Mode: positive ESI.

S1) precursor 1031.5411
869.4963|25 / 725.3782|12 "C30H61O19+" / 499.4351|6 "C30H59O5+" / 415.4440|5 / 415.3208|15 "C27H43O3+" / 345.4201|7 / 293.1221|6 "C12H21O8+" / 283.2412|8 "C21H31+" / 275.1141|6 / 271.2047|44 "C19H27O+" / 253.1950|72 "C19H25+" / 240.2987|5 / 239.0918|10 "C12H15O5+" / 218.0781|5 / 171.0652|7 "C8H11O4+" / 167.1062|17 "C10H15O2+" / 157.1006|8 "C12H13+" / 149.9426|6 / 147.0648|24 "C6H11O4+" / 129.0547|80 "C6H9O3+" / 127.0391|6 "C6H7O3+" / 115.0755|20 "C6H11O2+" / 111.0442|19 "C6H7O2+" / 109.1012|6 "C8H13+" / 109.0649|14 "C7H9O+" / 97.0287|7 "C5H5O2+" / 85.0288|100 "C4H5O2+" / 83.0497|9 "C5H7O+"
Call: Ion formula C51H83O21+; adduct and structure open. RT 5.2 min.

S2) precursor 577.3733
559.3611|9 "C33H51O7+ (loss of H2O)" / 397.3083|32 "C27H41O2+ (loss of C6H12O6)" / 379.2994|100 "C27H39O+ (loss of C6H14O7)" / 361.2888|21 / 293.2659|8 / 269.1897|25 "C19H25O+" / 267.1739|14 "C19H23O+" / 253.1580|12 "C18H21O+" / 251.1796|7 "C19H23+" / 249.1625|8 "C19H21+" / 235.1474|10 "C18H19+" / 136.1353|6 / 131.0851|7 "C10H11+" / 109.1018|7 "C8H13+" / 107.0854|9 "C8H11+" / 91.0394|9 "C3H7O3+" / 87.9155|5 / 85.0288|7 "C4H5O2+" / 59.0447|5 / 57.0707|5 "C4H9+"
Call: Ion formula C33H53O8+; adduct and structure open. Class: Steroids and steroid derivatives. RT 5.3 min.

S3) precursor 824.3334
793.0447|5 / 682.9908|5 / 678.2925|5 / 532.6219|5 / 417.1541|20 "C22H25O8+" / 399.1420|5 "C22H23O7+" / 385.1276|15 "C21H21O7+" / 357.1350|8 / 344.3685|5 / 325.1065|6 "C19H17O5+" / 263.0910|19 "C14H15O5+" / 235.0967|7 "C13H15O4+" / 233.0812|5 "C13H13O4+" / 209.0807|100 "C11H13O4+" / 193.0852|6 "C11H13O3+" / 191.0697|46 "C11H11O3+" / 181.0857|17 "C10H13O3+" / 181.0498|25 "C9H9O4+" / 177.0547|16 "C10H9O3+" / 167.0703|15 "C9H11O3+" / 159.0802|5 "C11H11O+" / 153.0915|6 "C9H13O2+" / 152.9323|4 / 149.0596|10 "C9H9O2+" / 113.8884|4 / 93.0333|4 "C6H5O+"
Call: Ion C39H54NO18+, likely [M+NH4]+ of C39H50O18; structure open. Class: Lignan glycosides. RT 5.0 min.
Possible structures for C39H50O18 [M+NH4]+ (probability): COc1cc(C2OCC3C(c4cc(OC)c(OC(CO)C(O)c5cc(OC)c(OC6OC(CO)C(O)C(O)C6O)c(OC)c5)c(OC)c4)OCC23)cc(OC)c1O, p=0.09 | COc1cc(C(O)C(CO)Oc2c(OC)cc(C3OCC4C(c5cc(OC)c(OC6OC(CO)C(O)C(O)C6O)c(OC)c5)OCC34)cc2OC)cc(OC)c1O, p=0.07 | other, p=0.84

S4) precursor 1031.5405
869.4874|24 "C45H73O16+ (loss of C6H10O5)" / 725.3723|7 "C37H57O14+" / 415.3191|11 "C27H43O3+" / 397.3080|8 "C27H41O2+" / 293.1224|8 "C12H21O8+" / 283.2414|6 "C21H31+" / 275.1121|7 "C12H19O7+" / 271.2052|34 "C19H27O+" / 257.1011|5 "C12H17O6+" / 255.2097|4 / 253.1945|65 "C19H25+" / 239.0901|10 "C12H15O5+" / 167.1064|17 "C10H15O2+" / 163.0596|5 "C6H11O5+" / 157.1012|8 "C12H13+" / 147.1168|6 "C11H15+" / 147.0650|22 "C6H11O4+" / 145.0495|7 "C6H9O4+" / 129.0546|66 "C6H9O3+" / 127.0386|9 "C6H7O3+" / 121.1014|5 "C9H13+" / 115.0757|19 "C6H11O2+" / 111.0441|10 "C6H7O2+" / 109.1013|6 "C8H13+" / 109.0650|15 "C7H9O+" / 97.0651|4 / 85.0288|100 "C4H5O2+" / 83.0495|8 "C5H7O+"
Call: Ion formula C51H83O21+; adduct and structure open. RT 5.2 min.
Possible structures (probability): Protodioscin, CC(CCC1(O)OC2CC3C4CC=C5CC(OC6OC(CO)C(OC7OC(C)C(O)C(O)C7O)C(O)C6OC6OC(C)C(O)C(O)C6O)CCC5(C)C4CCC3(C)C2C1C)COC1OC(CO)C(O)C(O)C1O as [M+H-H2O]+, p=0.29 | Pseudoprotodioscin, CC1=C(CCC(C)COC2OC(CO)C(O)C(O)C2O)OC2CC3C4CC=C5CC(OC6OC(CO)C(OC7OC(C)C(O)C(O)C7O)C(O)C6OC6OC(C)C(O)C(O)C6O)CCC5(C)C4CCC3(C)C12 as [M+H]+, p=0.06 | CC(CCC1(O)OC2CC3C4CC=C5CC(OC6OC(CO)C(O)C(OC7OC(C)C(O)C(O)C7O)C6OC6OC(C)C(O)C(O)C6O)CCC5(C)C4CCC3(C)C2C1C)COC1OC(CO)C(O)C(O)C1O as [M+H-H2O]+, p=0.04 | other, p=0.61

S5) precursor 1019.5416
857.4901|6 "C44H73O16+ (loss of C6H10O5)" / 747.2741|6 / 419.2819|6 / 417.3365|16 "C27H45O3+" / 381.3166|5 "C27H41O+" / 273.2206|100 "C19H29O+" / 255.2105|44 "C19H27+" / 172.8627|4 / 147.0651|13 "C6H11O4+" / 129.0547|18 "C6H9O3+" / 119.1541|5 / 115.0749|8 "C6H11O2+" / 111.0444|5 "C6H7O2+" / 97.0285|4 "C5H5O2+" / 92.0752|4 / 85.0288|38 "C4H5O2+" / 73.0288|5 "C3H5O2+" / 71.0498|10 "C4H7O+"
Call: Ion formula C50H83O21+; adduct and structure open. Class: Steroids and steroid derivatives. RT 5.4 min.

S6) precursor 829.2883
829.2879|100 "C39H50NaO18+ (precursor)" / 743.6808|5 / 693.1079|5 / 667.2341|46 "C33H40NaO13+ (loss of C6H10O5)" / 440.1452|12 / 395.1302|18 "C17H24NaO9+" / 381.1137|18 / 205.0471|15 "C9H10NaO4+" / 77.9176|4
Call: Ion C39H50NaO18+, likely [M+Na]+ of C39H50O18; structure open. RT 5.0 min.
Possible structures for C39H50O18 [M+Na]+ (probability): COc1cc(C2OCC3C(c4cc(OC)c(OC(CO)C(O)c5cc(OC)c(OC6OC(CO)C(O)C(O)C6O)c(OC)c5)c(OC)c4)OCC23)cc(OC)c1O, p=0.29 | COc1cc(C(O)C(CO)Oc2c(OC)cc(C3OCC4C(c5cc(OC)c(OC6OC(CO)C(O)C(O)C6O)c(OC)c5)OCC34)cc2OC)cc(OC)c1O, p=0.07 | COc1cc(C2OCC3C(c4cc(OC)c(OC(CO)C(O)c5ccc(OC)c(OC6OC(CO)C(O)C(O)C6O)c5OC)c(OC)c4)OCC23)cc(OC)c1O (in silico), p=0.03 | other, p=0.61

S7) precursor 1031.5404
1031.5354|6 "C51H83O21+ (precursor)" / 869.4879|24 "C45H73O16+ (loss of C6H10O5)" / 725.3709|7 "C37H57O14+" / 415.3193|16 "C27H43O3+" / 397.3097|7 "C27H41O2+" / 309.1168|5 "C12H21O9+" / 293.1225|5 "C12H21O8+" / 283.2425|8 "C21H31+" / 271.2053|42 "C19H27O+" / 257.1019|7 "C12H17O6+" / 253.1946|70 "C19H25+" / 239.0913|9 "C12H15O5+" / 167.1068|10 "C10H15O2+" / 163.0595|7 "C6H11O5+" / 157.1009|8 "C12H13+" / 147.1167|6 "C11H15+" / 147.0649|22 "C6H11O4+" / 145.0491|8 "C6H9O4+" / 129.0546|65 "C6H9O3+" / 127.0392|8 "C6H7O3+" / 115.0755|14 "C6H11O2+" / 111.0443|14 "C6H7O2+" / 109.1015|5 "C8H13+" / 109.0652|11 "C7H9O+" / 97.0653|5 "C6H9O+" / 97.0288|6 "C5H5O2+" / 85.0289|100 "C4H5O2+" / 83.0497|7 "C5H7O+"
Call: Ion formula C51H83O21+; adduct and structure open. RT 5.0 min.
Possible structures (probability): Protodioscin, CC(CCC1(O)OC2CC3C4CC=C5CC(OC6OC(CO)C(OC7OC(C)C(O)C(O)C7O)C(O)C6OC6OC(C)C(O)C(O)C6O)CCC5(C)C4CCC3(C)C2C1C)COC1OC(CO)C(O)C(O)C1O as [M+H-H2O]+, p=0.29 | Pseudoprotodioscin, CC1=C(CCC(C)COC2OC(CO)C(O)C(O)C2O)OC2CC3C4CC=C5CC(OC6OC(CO)C(OC7OC(C)C(O)C(O)C7O)C(O)C6OC6OC(C)C(O)C(O)C6O)CCC5(C)C4CCC3(C)C12 as [M+H]+, p=0.06 | CC(CCC1(O)OC2CC3C4CC=C5CC(OC6OC(CO)C(O)C(OC7OC(C)C(O)C(O)C7O)C6OC6OC(C)C(O)C(O)C6O)CCC5(C)C4CCC3(C)C2C1C)COC1OC(CO)C(O)C(O)C1O as [M+H-H2O]+, p=0.04 | other, p=0.61

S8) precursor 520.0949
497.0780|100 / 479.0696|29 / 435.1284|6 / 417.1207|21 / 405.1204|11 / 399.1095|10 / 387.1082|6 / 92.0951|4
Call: No confident match or formula. RT 5.2 min.

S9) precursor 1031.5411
869.4876|27 "C45H73O16+ (loss of C6H10O5)" / 725.3713|6 "C37H57O14+" / 415.3196|17 "C27H43O3+" / 397.3099|6 "C27H41O2+" / 309.1175|5 "C12H21O9+" / 293.1224|6 "C12H21O8+" / 283.2416|4 "C21H31+" / 275.1108|6 "C12H19O7+" / 271.2050|39 "C19H27O+" / 255.0851|5 "C12H15O6+" / 253.1946|69 "C19H25+" / 239.0913|10 "C12H15O5+" / 167.1067|15 "C10H15O2+" / 163.0598|5 "C6H11O5+" / 157.1012|10 "C12H13+" / 147.1164|5 "C11H15+" / 147.0650|24 "C6H11O4+" / 145.0495|9 "C6H9O4+" / 129.0546|56 "C6H9O3+" / 127.0391|10 "C6H7O3+" / 115.0754|17 "C6H11O2+" / 111.0443|12 "C6H7O2+" / 109.1012|7 "C8H13+" / 109.0651|15 "C7H9O+" / 97.0651|6 "C6H9O+" / 97.0287|6 "C5H5O2+" / 85.0289|100 "C4H5O2+" / 83.0496|7 "C5H7O+"
Call: Ion formula C51H83O21+; adduct and structure open. Class: Steroids and steroid derivatives. RT 5.0 min.
Possible structures (probability): Protodioscin, CC(CCC1(O)OC2CC3C4CC=C5CC(OC6OC(CO)C(OC7OC(C)C(O)C(O)C7O)C(O)C6OC6OC(C)C(O)C(O)C6O)CCC5(C)C4CCC3(C)C2C1C)COC1OC(CO)C(O)C(O)C1O as [M+H-H2O]+, p=0.29 | Pseudoprotodioscin, CC1=C(CCC(C)COC2OC(CO)C(O)C(O)C2O)OC2CC3C4CC=C5CC(OC6OC(CO)C(OC7OC(C)C(O)C(O)C7O)C(O)C6OC6OC(C)C(O)C(O)C6O)CCC5(C)C4CCC3(C)C12 as [M+H]+, p=0.06 | CC(CCC1(O)OC2CC3C4CC=C5CC(OC6OC(CO)C(O)C(OC7OC(C)C(O)C(O)C7O)C6OC6OC(C)C(O)C(O)C6O)CCC5(C)C4CCC3(C)C2C1C)COC1OC(CO)C(O)C(O)C1O as [M+H-H2O]+, p=0.04 | other, p=0.61

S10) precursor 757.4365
754.6134|3 / 747.4053|4 / 595.3832|41 "C33H55O9+ (loss of C6H10O5)" / 512.8524|3 / 451.2686|100 "C25H39O7+" / 415.3194|8 "C27H43O3+" / 397.3105|7 "C27H41O2+" / 379.2977|4 / 289.2162|38 "C19H29O2+" / 271.2051|59 "C19H27O+" / 255.2107|4 / 253.1949|46 "C19H25+" / 243.2097|9 "C18H27+" / 147.1164|13 "C11H15+" / 145.1008|6 "C11H13+" / 145.0499|8 "C6H9O4+" / 143.0856|5 "C11H11+" / 127.0391|10 "C6H7O3+" / 115.0752|4 "C6H11O2+" / 97.0286|4 / 85.0287|19 "C4H5O2+" / 69.0703|4 "C5H9+"
Call: Ion C39H65O14+, likely [M+H]+ of C39H64O14; structure open. Class: Steroids and steroid derivatives. RT 5.3 min.

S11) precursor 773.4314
611.3774|16 "C33H55O10+ (loss of C6H10O5)" / 593.3674|33 "C33H53O9+ (loss of C6H12O6)" / 535.3253|11 "C30H47O8+" / 451.2686|100 "C25H39O7+" / 433.2591|4 / 413.3044|8 "C27H41O3+" / 395.2916|5 / 350.9348|4 / 289.2151|37 "C19H29O2+" / 281.1197|4 / 271.2050|60 "C19H27O+" / 253.1945|33 "C19H25+" / 243.2100|10 "C18H27+" / 205.7810|4 / 147.1165|12 "C11H15+" / 145.0493|5 "C6H9O4+" / 109.0643|4 / 95.9681|3 / 85.0288|7 "C4H5O2+"
Call: Ion C39H65O15+, likely [M+H]+ of C39H64O15; structure open. Class: Steroids and steroid derivatives. RT 5.0 min.

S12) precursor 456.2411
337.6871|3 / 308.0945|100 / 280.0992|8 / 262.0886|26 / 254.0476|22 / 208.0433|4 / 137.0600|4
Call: No annotation. RT 6.7 min.

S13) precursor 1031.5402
869.4872|20 "C45H73O16+ (loss of C6H10O5)" / 725.3727|6 "C37H57O14+" / 415.3198|10 "C27H43O3+" / 397.3094|6 "C27H41O2+" / 293.1222|6 "C12H21O8+" / 283.2415|6 "C21H31+" / 275.1121|6 "C12H19O7+" / 271.2052|40 "C19H27O+" / 257.1013|5 "C12H17O6+" / 253.1946|70 "C19H25+" / 239.0910|10 "C12H15O5+" / 167.1065|14 "C10H15O2+" / 163.0598|5 "C6H11O5+" / 159.1168|4 "C12H15+" / 157.1012|8 "C12H13+" / 147.1166|7 "C11H15+" / 147.0650|21 "C6H11O4+" / 145.0494|6 "C6H9O4+" / 129.0546|66 "C6H9O3+" / 127.0389|8 "C6H7O3+" / 115.0755|18 "C6H11O2+" / 111.0443|12 "C6H7O2+" / 109.1015|6 "C8H13+" / 109.0649|15 "C7H9O+" / 97.0650|5 "C6H9O+" / 97.0287|5 "C5H5O2+" / 85.0288|100 "C4H5O2+" / 83.0496|7 "C5H7O+"
Call: Ion formula C51H83O21+; adduct and structure open. RT 5.1 min.
Possible structures (probability): Protodioscin, CC(CCC1(O)OC2CC3C4CC=C5CC(OC6OC(CO)C(OC7OC(C)C(O)C(O)C7O)C(O)C6OC6OC(C)C(O)C(O)C6O)CCC5(C)C4CCC3(C)C2C1C)COC1OC(CO)C(O)C(O)C1O as [M+H-H2O]+, p=0.29 | Pseudoprotodioscin, CC1=C(CCC(C)COC2OC(CO)C(O)C(O)C2O)OC2CC3C4CC=C5CC(OC6OC(CO)C(OC7OC(C)C(O)C(O)C7O)C(O)C6OC6OC(C)C(O)C(O)C6O)CCC5(C)C4CCC3(C)C12 as [M+H]+, p=0.06 | CC(CCC1(O)OC2CC3C4CC=C5CC(OC6OC(CO)C(O)C(OC7OC(C)C(O)C(O)C7O)C6OC6OC(C)C(O)C(O)C6O)CCC5(C)C4CCC3(C)C2C1C)COC1OC(CO)C(O)C(O)C1O as [M+H-H2O]+, p=0.04 | other, p=0.61

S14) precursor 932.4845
753.4037|9 "C39H61O14+ (loss of C6H13NO5)" / 725.4076|15 "C38H61O13+" / 639.0910|7 / 579.3156|31 "C31H47O10+" / 445.2944|14 "C27H41O5+" / 427.2855|27 "C27H39O4+" / 409.2729|25 "C27H37O3+" / 399.2892|9 "C26H39O3+" / 391.2626|10 "C27H35O2+" / 311.2368|15 "C22H31O+" / 309.1197|9 / 293.2251|7 "C22H29+" / 271.2056|41 "C19H27O+" / 269.1898|8 "C19H25O+" / 253.1947|72 "C19H25+" / 251.1790|19 "C19H23+" / 195.1014|9 "C11H15O3+" / 163.0604|8 "C6H11O5+" / 157.1008|7 "C12H13+" / 157.0860|7 "C8H13O3+" / 147.0647|46 "C6H11O4+" / 145.0493|10 "C6H9O4+" / 129.0545|84 "C6H9O3+" / 127.0387|12 "C6H7O3+" / 111.0440|8 "C6H7O2+" / 85.0288|100 "C4H5O2+" / 71.0499|31 "C4H7O+" / 69.0341|11 "C4H5O+"
Call: Ion C45H74NO19+, likely [M+NH4]+ of C45H70O19; structure open. RT 5.5 min.

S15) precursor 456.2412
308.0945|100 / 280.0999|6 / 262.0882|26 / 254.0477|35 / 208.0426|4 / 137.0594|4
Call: Unassigned. RT 6.6 min.

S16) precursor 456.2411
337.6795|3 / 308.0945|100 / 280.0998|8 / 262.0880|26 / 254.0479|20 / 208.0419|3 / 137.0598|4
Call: Unknown. RT 6.7 min.

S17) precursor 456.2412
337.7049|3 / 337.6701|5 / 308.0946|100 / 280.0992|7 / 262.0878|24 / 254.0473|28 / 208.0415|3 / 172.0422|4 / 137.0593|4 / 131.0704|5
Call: Unassigned. RT 6.7 min.

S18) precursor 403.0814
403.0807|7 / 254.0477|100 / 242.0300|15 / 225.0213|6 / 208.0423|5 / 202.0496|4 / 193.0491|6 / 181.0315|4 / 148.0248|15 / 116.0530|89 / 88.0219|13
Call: No confident match or formula. RT 5.0 min.

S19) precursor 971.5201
674.4196|7 / 558.7352|7 / 381.3133|31 "C27H41O+" / 363.3044|25 "C27H39+" / 342.7670|6 / 271.2058|6 "C19H27O+" / 231.0860|15 "C10H15O6+" / 171.0649|100 "C8H11O4+" / 159.9700|5 / 129.0550|8 "C6H9O3+" / 127.0391|8 "C6H7O3+" / 111.0442|15 "C6H7O2+" / 99.8892|6 / 85.0289|26 "C4H5O2+" / 83.0496|12 "C5H7O+" / 71.0908|5
Call: Ion formula C49H79O19+; adduct and structure open. RT 5.9 min.

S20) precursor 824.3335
747.3502|4 / 621.8821|4 / 417.1541|22 "C22H25O8+" / 385.1265|7 "C21H21O7+" / 354.2438|4 "C23H32NO2+" / 272.3228|5 / 263.3248|5 / 263.0907|19 "C14H15O5+" / 235.0944|5 / 219.1018|7 "C13H15O3+" / 209.0806|100 "C11H13O4+" / 195.0652|5 "C10H11O4+" / 191.0700|42 "C11H11O3+" / 181.0856|22 "C10H13O3+" / 181.0494|34 "C9H9O4+" / 177.0547|18 "C10H9O3+" / 167.0701|12 "C9H11O3+" / 153.0907|6 "C9H13O2+" / 152.1646|5 / 149.0595|9 "C9H9O2+" / 146.9386|4 / 96.9808|4 / 71.8914|3
Call: Ion C39H54NO18+, likely [M+NH4]+ of C39H50O18; structure open. RT 5.1 min.
Possible structures for C39H50O18 [M+NH4]+ (probability): COc1cc(C2OCC3C(c4cc(OC)c(OC(CO)C(O)c5cc(OC)c(OC6OC(CO)C(O)C(O)C6O)c(OC)c5)c(OC)c4)OCC23)cc(OC)c1O, p=0.09 | COc1cc(C(O)C(CO)Oc2c(OC)cc(C3OCC4C(c5cc(OC)c(OC6OC(CO)C(O)C(O)C6O)c(OC)c5)OCC34)cc2OC)cc(OC)c1O, p=0.07 | other, p=0.84

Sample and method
Sample origin: Cordyline fruticosa
MS platform: Orbitrap Fusion
Setting: botanical garden, adult live plants
Material: flower
Data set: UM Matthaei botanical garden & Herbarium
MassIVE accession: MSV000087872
